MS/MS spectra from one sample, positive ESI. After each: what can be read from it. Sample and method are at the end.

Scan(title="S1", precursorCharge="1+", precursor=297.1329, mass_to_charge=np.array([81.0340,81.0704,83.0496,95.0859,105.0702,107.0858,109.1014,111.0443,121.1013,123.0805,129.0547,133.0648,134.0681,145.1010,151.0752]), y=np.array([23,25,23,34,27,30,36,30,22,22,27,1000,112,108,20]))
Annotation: C15H21O6+; most likely C15H20O6 as [M+H]+. No structure assigned. It comes off at 279 s.
Peaks:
  133.0648 C9H9O+
  145.1010 C11H13+

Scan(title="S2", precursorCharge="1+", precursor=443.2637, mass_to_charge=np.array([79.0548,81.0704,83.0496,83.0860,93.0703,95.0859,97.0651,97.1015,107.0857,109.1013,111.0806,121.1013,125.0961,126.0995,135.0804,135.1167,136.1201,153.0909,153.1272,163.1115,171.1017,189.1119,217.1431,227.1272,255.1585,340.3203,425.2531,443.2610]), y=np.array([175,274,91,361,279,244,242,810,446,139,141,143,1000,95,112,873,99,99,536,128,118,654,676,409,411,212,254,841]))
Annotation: Unassigned. It comes off at 273 s.

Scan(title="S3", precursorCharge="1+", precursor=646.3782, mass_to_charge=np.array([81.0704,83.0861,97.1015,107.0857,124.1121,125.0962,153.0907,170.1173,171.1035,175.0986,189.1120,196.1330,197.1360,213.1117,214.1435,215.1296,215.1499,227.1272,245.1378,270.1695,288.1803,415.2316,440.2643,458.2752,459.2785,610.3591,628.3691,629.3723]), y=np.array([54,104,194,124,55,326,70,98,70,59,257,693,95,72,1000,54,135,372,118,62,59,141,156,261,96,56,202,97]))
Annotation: C32H56NO12+; most likely C32H55NO12 as [M+H]+. No structure assigned. It comes off at 270 s.
Peaks:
  81.0704 C6H9+
  83.0861 C6H11+
  97.1015 C7H13+
  107.0857 C8H11+
  124.1121 C8H14N+
  153.0907 C9H13O2+
  170.1173 C9H16NO2+
  189.1120 C9H17O4+
  196.1330 C11H18NO2+
  213.1117 C11H17O4+
  214.1435 C11H20NO3+
  227.1272 C12H19O4+
  245.1378 C12H21O5+
  270.1695 C14H24NO4+
  288.1803 C14H26NO5+
  415.2316 C21H35O8+
  440.2643 C23H38NO7+
  458.2752 C23H40NO8+
  610.3591 C32H52NO10+ (loss of 2 H2O)
  628.3691 C32H54NO11+ (loss of H2O)

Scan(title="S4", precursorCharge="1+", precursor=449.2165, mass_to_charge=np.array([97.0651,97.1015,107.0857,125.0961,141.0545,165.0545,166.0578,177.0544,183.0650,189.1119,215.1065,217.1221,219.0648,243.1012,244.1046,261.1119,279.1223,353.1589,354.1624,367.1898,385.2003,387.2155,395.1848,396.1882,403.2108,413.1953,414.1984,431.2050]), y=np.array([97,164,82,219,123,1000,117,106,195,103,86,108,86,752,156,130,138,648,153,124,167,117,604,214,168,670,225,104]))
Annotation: C24H33O8+; most likely C24H32O8 as [M+H]+. No structure assigned. It comes off at 280 s.
Peaks:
  97.0651 C6H9O+
  97.1015 C7H13+
  107.0857 C8H11+
  141.0545 C7H9O3+
  165.0545 C9H9O3+
  177.0544 C10H9O3+
  183.0650 C9H11O4+
  189.1119 C9H17O4+
  215.1065 C14H15O2+
  217.1221 C14H17O2+
  219.0648 C12H11O4+
  243.1012 C15H15O3+
  261.1119 C15H17O4+
  279.1223 C15H19O5+
  353.1589 C18H25O7+ (loss of C6H8O)
  367.1898 C23H27O4+ (loss of CH6O4)
  385.2003 C23H29O5+ (loss of CH2O2 + H2O)
  387.2155 C23H31O5+ (loss of CH2O3)
  395.1848 C24H27O5+ (loss of 3 H2O)
  403.2108 C23H31O6+ (loss of CH2O2)
  413.1953 C24H29O6+ (loss of 2 H2O)
  431.2050 C24H31O7+ (loss of H2O)

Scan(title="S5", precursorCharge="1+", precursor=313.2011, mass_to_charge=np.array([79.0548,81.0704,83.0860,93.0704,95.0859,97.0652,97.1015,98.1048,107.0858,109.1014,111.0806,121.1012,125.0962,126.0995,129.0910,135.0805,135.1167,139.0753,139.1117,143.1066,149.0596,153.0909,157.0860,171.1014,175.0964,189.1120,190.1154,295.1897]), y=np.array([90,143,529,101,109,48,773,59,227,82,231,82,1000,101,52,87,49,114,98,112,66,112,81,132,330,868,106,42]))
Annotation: Tentative composition C17H29O5+. It comes off at 267 s.
Peaks:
  79.0548 C6H7+
  81.0704 C6H9+
  83.0860 C6H11+
  93.0704 C7H9+
  95.0859 C7H11+
  97.0652 C6H9O+
  97.1015 C7H13+
  107.0858 C8H11+
  109.1014 C8H13+
  111.0806 C7H11O+
  121.1012 C9H13+
  129.0910 C7H13O2+
  135.0805 C9H11O+
  135.1167 C10H15+
  139.0753 C8H11O2+
  139.1117 C9H15O+
  143.1066 C8H15O2+
  149.0596 C9H9O2+
  153.0909 C9H13O2+
  157.0860 C8H13O3+
  171.1014 C9H15O3+
  175.0964 C8H15O4+
  189.1120 C9H17O4+
  295.1897 C17H27O4+ (loss of H2O)

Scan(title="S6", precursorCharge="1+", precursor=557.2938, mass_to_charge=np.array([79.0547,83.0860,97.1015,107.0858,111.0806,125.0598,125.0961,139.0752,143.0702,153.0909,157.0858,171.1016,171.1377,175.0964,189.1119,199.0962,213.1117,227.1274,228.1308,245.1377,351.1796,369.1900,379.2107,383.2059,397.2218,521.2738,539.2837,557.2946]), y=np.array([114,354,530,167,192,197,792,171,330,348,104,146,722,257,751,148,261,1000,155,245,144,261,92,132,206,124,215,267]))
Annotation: Ion formula C28H45O11+; adduct and structure open. It comes off at 276 s.
Peaks:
  79.0547 C6H7+
  83.0860 C6H11+
  97.1015 C7H13+
  107.0858 C8H11+
  111.0806 C7H11O+
  125.0598 C7H9O2+
  139.0752 C8H11O2+
  143.0702 C7H11O3+
  153.0909 C9H13O2+
  157.0858 C8H13O3+
  171.1016 C9H15O3+
  171.1377 C10H19O2+
  175.0964 C8H15O4+
  189.1119 C9H17O4+
  199.0962 C10H15O4+
  213.1117 C11H17O4+
  227.1274 C12H19O4+
  245.1377 C12H21O5+
  351.1796 C19H27O6+
  369.1900 C19H29O7+
  379.2107 C21H31O6+
  383.2059 C20H31O7+
  397.2218 C21H33O7+
  521.2738 C28H41O9+ (loss of 2 H2O)
  539.2837 C28H43O10+ (loss of H2O)
  557.2946 precursor

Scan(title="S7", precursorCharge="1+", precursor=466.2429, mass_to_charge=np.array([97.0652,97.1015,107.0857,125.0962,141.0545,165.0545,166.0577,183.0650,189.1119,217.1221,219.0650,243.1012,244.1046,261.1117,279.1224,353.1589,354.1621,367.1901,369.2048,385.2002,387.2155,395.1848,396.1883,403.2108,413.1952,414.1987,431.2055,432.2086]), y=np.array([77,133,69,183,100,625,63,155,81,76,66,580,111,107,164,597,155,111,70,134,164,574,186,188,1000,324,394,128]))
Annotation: C24H36NO8+; most likely C24H32O8 as [M+NH4]+. No structure assigned. It comes off at 280 s.
Peaks:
  97.0652 C6H9O+
  97.1015 C7H13+
  107.0857 C8H11+
  141.0545 C7H9O3+
  165.0545 C9H9O3+
  183.0650 C9H11O4+
  189.1119 C9H17O4+
  217.1221 C14H17O2+
  219.0650 C12H11O4+
  243.1012 C15H15O3+
  261.1117 C15H17O4+
  279.1224 C15H19O5+
  353.1589 C18H25O7+
  367.1901 C23H27O4+ (loss of CH9NO4)
  369.2048 C23H29O4+ (loss of CH7NO4)
  385.2002 C23H29O5+ (loss of CH7NO3)
  387.2155 C23H31O5+ (loss of CH5NO3)
  395.1848 C24H27O5+ (loss of H9NO3)
  403.2108 C23H31O6+ (loss of CH5NO2)
  413.1952 C24H29O6+ (loss of 2 H2O + NH3)
  431.2055 C24H31O7+ (loss of H2O + NH3)

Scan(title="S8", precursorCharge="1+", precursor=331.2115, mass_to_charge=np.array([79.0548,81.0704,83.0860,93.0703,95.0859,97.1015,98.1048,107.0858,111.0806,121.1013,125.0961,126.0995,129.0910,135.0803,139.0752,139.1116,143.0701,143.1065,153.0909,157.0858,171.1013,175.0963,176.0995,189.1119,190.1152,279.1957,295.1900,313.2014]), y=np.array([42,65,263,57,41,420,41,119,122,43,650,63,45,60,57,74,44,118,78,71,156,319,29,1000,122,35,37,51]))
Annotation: C17H31O6+; most likely C17H30O6 as [M+H]+. No structure assigned. It comes off at 268 s.
Peaks:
  79.0548 C6H7+
  81.0704 C6H9+
  83.0860 C6H11+
  93.0703 C7H9+
  95.0859 C7H11+
  97.1015 C7H13+
  107.0858 C8H11+
  111.0806 C7H11O+
  121.1013 C9H13+
  129.0910 C7H13O2+
  135.0803 C9H11O+
  139.0752 C8H11O2+
  139.1116 C9H15O+
  143.0701 C7H11O3+
  143.1065 C8H15O2+
  153.0909 C9H13O2+
  157.0858 C8H13O3+
  171.1013 C9H15O3+
  175.0963 C8H15O4+
  189.1119 C9H17O4+
  313.2014 C17H29O5+ (loss of H2O)
Candidates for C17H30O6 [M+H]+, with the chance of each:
  O=C(O)CCCCCCCOC(=O)CCCCCCCC(=O)O (in silico) (0.10)
  something else (0.90)

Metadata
Listed for the study as a whole: Homo sapiens, environmental samples
Instrument: Orbitrap (Q-Exactive)
Preparation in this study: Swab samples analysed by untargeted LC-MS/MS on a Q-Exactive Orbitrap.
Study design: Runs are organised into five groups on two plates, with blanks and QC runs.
Material: swab
